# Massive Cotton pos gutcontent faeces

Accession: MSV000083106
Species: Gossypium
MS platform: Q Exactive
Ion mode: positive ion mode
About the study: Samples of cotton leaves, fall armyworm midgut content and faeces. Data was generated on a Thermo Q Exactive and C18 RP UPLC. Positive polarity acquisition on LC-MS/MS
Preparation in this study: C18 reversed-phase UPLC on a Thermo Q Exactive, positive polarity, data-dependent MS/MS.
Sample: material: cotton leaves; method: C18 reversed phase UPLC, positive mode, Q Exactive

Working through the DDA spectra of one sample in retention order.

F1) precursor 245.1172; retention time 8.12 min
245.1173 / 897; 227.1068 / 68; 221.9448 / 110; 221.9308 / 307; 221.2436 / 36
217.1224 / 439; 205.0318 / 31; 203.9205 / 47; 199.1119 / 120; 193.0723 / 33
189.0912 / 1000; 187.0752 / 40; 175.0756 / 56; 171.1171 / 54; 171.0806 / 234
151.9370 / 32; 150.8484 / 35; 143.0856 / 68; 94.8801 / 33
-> Ion formula C15H17O3+; adduct and structure open. Confidence 1.00.
Possible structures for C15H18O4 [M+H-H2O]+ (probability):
Austricine, CC1=CC(=O)C2=C(C)CC(O)C3C(C)C(=O)OC3C12: 20%
something else: 80%

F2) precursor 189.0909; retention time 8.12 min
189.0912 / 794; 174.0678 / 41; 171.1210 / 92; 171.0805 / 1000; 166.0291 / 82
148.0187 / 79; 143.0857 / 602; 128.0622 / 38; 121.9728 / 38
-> Ion C12H13O2+, likely [M+H]+ of C12H12O2; structure open. Confidence 0.90.

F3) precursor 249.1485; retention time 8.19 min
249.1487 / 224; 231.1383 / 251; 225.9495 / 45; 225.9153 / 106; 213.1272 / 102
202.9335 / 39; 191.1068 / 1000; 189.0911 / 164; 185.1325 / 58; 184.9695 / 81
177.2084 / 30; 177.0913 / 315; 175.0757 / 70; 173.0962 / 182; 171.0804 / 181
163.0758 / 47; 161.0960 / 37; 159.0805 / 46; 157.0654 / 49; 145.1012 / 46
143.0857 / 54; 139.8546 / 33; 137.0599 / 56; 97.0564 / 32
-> Ion formula C15H21O3+; adduct and structure open. Confidence 1.00.

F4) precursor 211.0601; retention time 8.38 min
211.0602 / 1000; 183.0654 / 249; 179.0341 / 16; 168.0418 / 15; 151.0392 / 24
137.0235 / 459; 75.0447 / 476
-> Ion formula probably C10H11O5+. Confidence 0.81.

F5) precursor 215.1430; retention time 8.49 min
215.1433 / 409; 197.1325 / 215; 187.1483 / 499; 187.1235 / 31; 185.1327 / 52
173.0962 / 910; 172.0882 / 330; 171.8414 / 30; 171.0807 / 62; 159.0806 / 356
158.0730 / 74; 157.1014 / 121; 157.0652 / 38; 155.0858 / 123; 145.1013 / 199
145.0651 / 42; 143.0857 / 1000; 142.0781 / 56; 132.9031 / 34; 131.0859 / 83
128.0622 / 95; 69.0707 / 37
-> Ion formula C15H19O+; adduct and structure open. Confidence 1.00.

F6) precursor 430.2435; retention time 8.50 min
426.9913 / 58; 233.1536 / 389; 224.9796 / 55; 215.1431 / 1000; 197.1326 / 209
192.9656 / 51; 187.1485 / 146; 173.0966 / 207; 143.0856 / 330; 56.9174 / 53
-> Ion C21H36NO8+, likely [M+NH4]+ of C21H32O8; structure open. Confidence 0.99.

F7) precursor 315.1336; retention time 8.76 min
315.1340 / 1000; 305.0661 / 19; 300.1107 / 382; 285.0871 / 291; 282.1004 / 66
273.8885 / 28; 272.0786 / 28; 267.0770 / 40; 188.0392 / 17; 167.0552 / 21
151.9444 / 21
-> Ion formula probably C17H19N2O4+. Confidence 0.79.

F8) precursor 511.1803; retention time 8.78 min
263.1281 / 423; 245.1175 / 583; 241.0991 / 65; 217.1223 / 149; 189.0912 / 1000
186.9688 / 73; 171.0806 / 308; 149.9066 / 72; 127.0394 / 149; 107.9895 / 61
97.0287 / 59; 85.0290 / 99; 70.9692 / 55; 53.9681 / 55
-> Ion formula C24H31O12+; adduct and structure open. Confidence 0.98.

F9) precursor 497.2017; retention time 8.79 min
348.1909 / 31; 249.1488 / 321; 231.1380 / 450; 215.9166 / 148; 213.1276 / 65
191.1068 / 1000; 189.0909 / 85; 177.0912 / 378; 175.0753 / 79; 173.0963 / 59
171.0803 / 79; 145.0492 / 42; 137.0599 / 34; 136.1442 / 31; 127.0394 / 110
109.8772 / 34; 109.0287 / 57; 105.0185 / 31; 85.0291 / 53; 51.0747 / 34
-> Ion formula C24H33O11+; adduct and structure open. Confidence 0.99.

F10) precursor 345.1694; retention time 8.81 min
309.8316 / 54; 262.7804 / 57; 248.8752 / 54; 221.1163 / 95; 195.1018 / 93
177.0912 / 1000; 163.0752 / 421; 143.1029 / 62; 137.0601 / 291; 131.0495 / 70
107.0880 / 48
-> Ion C20H25O5+, likely [M+H]+ of C20H24O5; structure open. Confidence 0.92.

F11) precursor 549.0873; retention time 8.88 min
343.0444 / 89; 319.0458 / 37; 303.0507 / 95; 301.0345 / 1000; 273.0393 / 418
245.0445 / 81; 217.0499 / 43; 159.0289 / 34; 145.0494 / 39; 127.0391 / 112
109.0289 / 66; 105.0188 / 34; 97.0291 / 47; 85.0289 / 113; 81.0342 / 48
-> Ion formula C24H21O15+; adduct and structure open. Confidence 0.97.

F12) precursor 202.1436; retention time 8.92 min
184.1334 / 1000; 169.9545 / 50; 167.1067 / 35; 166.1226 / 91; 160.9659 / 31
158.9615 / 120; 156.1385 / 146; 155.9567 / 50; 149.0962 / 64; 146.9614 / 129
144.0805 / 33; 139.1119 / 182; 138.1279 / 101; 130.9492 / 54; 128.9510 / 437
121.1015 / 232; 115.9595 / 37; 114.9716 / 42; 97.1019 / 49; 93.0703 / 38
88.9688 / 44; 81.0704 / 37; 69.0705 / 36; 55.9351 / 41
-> Ion C10H20NO3+, likely [M+H]+ of C10H19NO3; structure open. Confidence 0.97.
Possible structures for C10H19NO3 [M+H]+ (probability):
10-amino-10-oxodecanoic acid, NC(=O)CCCCCCCCC(=O)O: 46%
something else: 54%

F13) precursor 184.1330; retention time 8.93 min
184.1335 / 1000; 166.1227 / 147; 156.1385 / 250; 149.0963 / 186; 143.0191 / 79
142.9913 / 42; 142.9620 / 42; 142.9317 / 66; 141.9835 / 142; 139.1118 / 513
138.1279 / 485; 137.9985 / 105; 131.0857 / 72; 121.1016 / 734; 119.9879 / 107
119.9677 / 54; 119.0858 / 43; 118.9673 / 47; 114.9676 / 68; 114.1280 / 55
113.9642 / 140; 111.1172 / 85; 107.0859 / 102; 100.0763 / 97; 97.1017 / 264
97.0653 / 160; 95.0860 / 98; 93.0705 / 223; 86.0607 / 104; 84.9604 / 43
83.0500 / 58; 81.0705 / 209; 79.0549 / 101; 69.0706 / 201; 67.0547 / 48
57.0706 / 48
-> Ion formula C10H18NO2+; adduct and structure open. Confidence 1.00.

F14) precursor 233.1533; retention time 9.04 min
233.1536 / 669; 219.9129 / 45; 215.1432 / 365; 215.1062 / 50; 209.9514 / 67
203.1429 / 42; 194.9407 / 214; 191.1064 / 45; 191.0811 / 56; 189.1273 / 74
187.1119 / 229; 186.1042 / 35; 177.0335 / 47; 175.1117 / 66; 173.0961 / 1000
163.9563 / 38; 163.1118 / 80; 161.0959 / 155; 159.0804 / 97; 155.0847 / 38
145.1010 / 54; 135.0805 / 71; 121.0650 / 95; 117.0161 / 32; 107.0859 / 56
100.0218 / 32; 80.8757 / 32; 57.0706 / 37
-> Ion formula C15H21O2+; adduct and structure open. Confidence 1.00.

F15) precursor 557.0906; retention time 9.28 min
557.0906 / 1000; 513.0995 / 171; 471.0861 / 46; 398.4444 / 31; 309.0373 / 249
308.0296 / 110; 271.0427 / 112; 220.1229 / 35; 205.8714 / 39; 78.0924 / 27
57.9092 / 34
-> Ion C24H22NaO14+, likely [M+Na]+ of C24H22O14; structure open. Class: Flavonoids. Confidence 0.96.
Possible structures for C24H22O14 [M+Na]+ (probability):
UNII-Y21Y84KXUM, O=C(O)CC(=O)OCC1OC(Oc2c(-c3ccc(O)cc3)oc3cc(O)cc(O)c3c2=O)C(O)C(O)C1O: 49%
O=C(O)CC(=O)OC1C(O)C(CO)OC(Oc2c(-c3ccc(O)cc3)oc3cc(O)cc(O)c3c2=O)C1O: 13%
O=C(O)CC(=O)OC1C(CO)OC(Oc2c(-c3ccc(O)cc3)oc3cc(O)cc(O)c3c2=O)C(O)C1O: 11%
something else: 27%

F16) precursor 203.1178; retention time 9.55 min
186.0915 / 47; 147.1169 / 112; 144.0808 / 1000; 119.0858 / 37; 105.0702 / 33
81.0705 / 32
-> Ion C12H15N2O+, likely [M+H]+ of C12H14N2O; structure open. Class: Indoles and derivatives. Confidence 0.94.
Possible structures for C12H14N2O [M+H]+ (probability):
N-Acetyltryptamine, CC(=O)NCCc1c[nH]c2ccccc12: 19%
something else: 81%

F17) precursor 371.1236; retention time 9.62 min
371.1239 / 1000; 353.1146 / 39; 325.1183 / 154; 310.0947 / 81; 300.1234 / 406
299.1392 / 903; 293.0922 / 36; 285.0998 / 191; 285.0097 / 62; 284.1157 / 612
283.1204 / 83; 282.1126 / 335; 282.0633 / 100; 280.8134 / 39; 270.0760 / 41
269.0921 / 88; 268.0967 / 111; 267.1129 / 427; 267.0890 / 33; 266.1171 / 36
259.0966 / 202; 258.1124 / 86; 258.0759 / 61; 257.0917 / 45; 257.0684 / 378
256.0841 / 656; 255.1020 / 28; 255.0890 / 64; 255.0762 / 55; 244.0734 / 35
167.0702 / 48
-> Ion formula C19H19N2O6+; adduct and structure open. Confidence 0.95.

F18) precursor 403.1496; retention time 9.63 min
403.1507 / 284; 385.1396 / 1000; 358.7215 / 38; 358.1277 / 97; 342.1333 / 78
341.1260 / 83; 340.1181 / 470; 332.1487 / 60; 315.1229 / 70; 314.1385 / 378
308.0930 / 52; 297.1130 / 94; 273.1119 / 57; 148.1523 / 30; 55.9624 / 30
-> Level 4: C21H23FN2O3S | [M+H]+.
